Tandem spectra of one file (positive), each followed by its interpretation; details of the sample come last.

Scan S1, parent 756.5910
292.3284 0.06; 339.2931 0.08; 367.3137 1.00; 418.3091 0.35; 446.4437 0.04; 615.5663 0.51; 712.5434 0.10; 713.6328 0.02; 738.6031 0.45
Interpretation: [M+H]+ of PE O-38:3, C43H82NO7P. (p = 1.00). Retention time: 23.1 min.
Fragment ions: 418.3091 C22H45NO4P+

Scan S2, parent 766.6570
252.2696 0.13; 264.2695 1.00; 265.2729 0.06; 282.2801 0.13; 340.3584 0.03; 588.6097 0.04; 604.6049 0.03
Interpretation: Composition C46H88NO7+; not identified further. Class: Sphingolipids. (p = 1.00). Retention time: 23.7 min.
Fragment ions: 252.2696 C17H34N+ | 264.2695 C18H34N+ | 282.2801 C18H36NO+ | 588.6097 C40H78NO+

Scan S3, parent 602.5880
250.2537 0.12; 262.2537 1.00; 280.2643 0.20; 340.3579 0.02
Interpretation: Composition C40H76NO2+; not identified further. Class: Fatty Acyls. (p = 1.00). Retention time: 23.9 min.
Fragment ions: 250.2537 C17H32N+ | 262.2537 C18H32N+ | 280.2643 C18H34NO+

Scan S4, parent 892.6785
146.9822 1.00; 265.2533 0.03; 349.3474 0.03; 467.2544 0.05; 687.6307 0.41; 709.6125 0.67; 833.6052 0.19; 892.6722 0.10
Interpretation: C50H96NNaO8P+; most likely C50H96NO8P as [M+Na]+. No structure assigned. Class: Glycerophospholipids. (p = 0.98). Retention time: 24.3 min.
Fragment ions: 146.9822 C2H5NaO4P+ | 467.2544 C23H41NaO6P+ | 687.6307 C45H83O4+ | 833.6052 C47H87NaO8P+ | 892.6722 precursor

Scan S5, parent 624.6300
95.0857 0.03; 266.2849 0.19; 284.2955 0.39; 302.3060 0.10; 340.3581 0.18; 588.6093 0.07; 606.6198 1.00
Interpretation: C40H81NO3, seen as [M+H]+: Cer 40:0;O2. (ceramide). Retention time: 25.0 min.
Fragment ions: 95.0857 C7H11+ | 266.2849 C18H36N+ | 284.2955 C18H38NO+ | 302.3060 C18H40NO2+ | 340.3581 C22H46NO+ | 588.6093 C40H78NO+ | 606.6198 C40H80NO2+

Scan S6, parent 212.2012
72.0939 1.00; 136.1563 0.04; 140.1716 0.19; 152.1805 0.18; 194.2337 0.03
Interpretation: Composition C13H26NO+; not identified further. (p = 0.98). Retention time: 26.2 min.

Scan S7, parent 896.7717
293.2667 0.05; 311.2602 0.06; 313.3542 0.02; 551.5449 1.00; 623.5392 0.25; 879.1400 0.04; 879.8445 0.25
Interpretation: Composition C57H102NO6+; not identified further. Class: Glycerolipids. (p = 0.90). Retention time: 27.5 min.
Fragment ions: 551.5449 C39H69N+• | 623.5392 C42H71O3+

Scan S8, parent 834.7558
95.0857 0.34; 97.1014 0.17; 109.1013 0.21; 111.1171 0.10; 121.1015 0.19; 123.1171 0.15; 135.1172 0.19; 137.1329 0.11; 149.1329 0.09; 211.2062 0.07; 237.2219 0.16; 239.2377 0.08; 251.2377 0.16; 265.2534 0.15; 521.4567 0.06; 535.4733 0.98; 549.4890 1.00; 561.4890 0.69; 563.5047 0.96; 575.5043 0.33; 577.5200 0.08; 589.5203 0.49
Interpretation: triacylglycerol; TG 49:2; C52H96O6; [M+NH4]+. Retention time: 27.6 min.
Fragment ions: 95.0857 C7H11+ | 97.1014 C7H13+ | 109.1013 C8H13+ | 111.1171 C8H15+ | 121.1015 C9H13+ | 123.1171 C9H15+ | 135.1172 C10H15+ | 137.1329 C10H17+ | 149.1329 C11H17+ | 211.2062 C14H27O+ | 237.2219 C16H29O+ | 239.2377 C16H31O+ | 251.2377 C17H31O+ | 265.2534 C18H33O+ | 521.4567 C33H61O4+ | 535.4733 C34H63O4+ | 549.4890 C35H65O4+ | 561.4890 C36H65O4+ | 563.5047 C36H67O4+ | 575.5043 C37H67O4+ | 577.5200 C37H69O4+ | 589.5203 C38H69O4+

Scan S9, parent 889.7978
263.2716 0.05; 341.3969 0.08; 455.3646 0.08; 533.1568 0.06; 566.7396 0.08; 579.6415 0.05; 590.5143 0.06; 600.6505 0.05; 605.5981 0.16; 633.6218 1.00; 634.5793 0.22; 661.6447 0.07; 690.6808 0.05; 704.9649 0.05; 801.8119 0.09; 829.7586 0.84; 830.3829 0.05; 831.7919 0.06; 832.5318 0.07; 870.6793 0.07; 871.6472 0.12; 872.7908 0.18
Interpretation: Composition C55H105N2O6+; not identified further. This ion alone may not settle the call. (p = 0.96). Retention time: 27.9 min.
Fragment ions: 455.3646 C29H47N2O2+ | 590.5143 C37H68NO4+ | 605.5981 C39H77N2O2+ | 633.6218 C42H81O3+ | 634.5793 C40H76NO4+ | 831.7919 C53H103N2O4+

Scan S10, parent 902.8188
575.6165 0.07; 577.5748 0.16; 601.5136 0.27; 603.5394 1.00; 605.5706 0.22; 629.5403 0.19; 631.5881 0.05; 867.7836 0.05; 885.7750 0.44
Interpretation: [M+NH4]+ of TG 54:3, C57H104O6 (rule-based lipid annotation). Retention time: 28.3 min.
Fragment ions: 629.5403 C40H71NO4+• | 631.5881 C38H79O6+ | 867.7836 C57H103O5+

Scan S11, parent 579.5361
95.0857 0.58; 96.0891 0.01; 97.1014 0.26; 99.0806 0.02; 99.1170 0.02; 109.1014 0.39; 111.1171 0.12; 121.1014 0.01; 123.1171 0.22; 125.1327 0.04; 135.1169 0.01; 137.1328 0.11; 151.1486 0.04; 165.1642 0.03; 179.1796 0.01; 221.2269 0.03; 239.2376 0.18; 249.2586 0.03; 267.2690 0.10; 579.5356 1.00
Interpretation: Composition C37H71O4+; not identified further. Class: Glycerolipids. (p = 1.00). Retention time: 28.7 min.
Fragment ions: 95.0857 C7H11+ | 97.1014 C7H13+ | 109.1014 C8H13+ | 111.1171 C8H15+ | 123.1171 C9H15+ | 125.1327 C9H17+ | 137.1328 C10H17+ | 151.1486 C11H19+ | 165.1642 C12H21+ | 221.2269 C16H29+ | 239.2376 C16H31O+ | 249.2586 C18H33+ | 267.2690 C18H35O+ | 579.5356 precursor

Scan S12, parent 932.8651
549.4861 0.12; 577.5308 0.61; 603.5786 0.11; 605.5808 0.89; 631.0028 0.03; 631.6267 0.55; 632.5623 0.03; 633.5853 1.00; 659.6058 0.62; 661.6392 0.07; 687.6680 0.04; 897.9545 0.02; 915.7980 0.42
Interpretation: Composition C59H114NO6+; not identified further. Class: Glycerolipids. (p = 1.00). Retention time: 29.1 min.
Fragment ions: 633.5853 C41H77O4+ | 687.6680 C46H87O3+

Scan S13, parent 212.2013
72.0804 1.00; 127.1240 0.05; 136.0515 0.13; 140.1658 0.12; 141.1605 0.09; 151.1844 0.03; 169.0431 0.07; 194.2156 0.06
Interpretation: Composition C13H26NO+; not identified further. (p = 0.90). Retention time: 32.2 min.
Fragment ions: 72.0804 C4H10N+

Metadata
Sample origin: Homo sapiens
Instrument: LTQ Orbitrap Velos
Preparation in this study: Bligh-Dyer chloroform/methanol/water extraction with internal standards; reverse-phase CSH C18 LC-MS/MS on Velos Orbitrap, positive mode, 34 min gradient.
Time: 48 h
Strain: HEK293T
Material: cells
Treatment: viral protein NSP4 plasmid
Project: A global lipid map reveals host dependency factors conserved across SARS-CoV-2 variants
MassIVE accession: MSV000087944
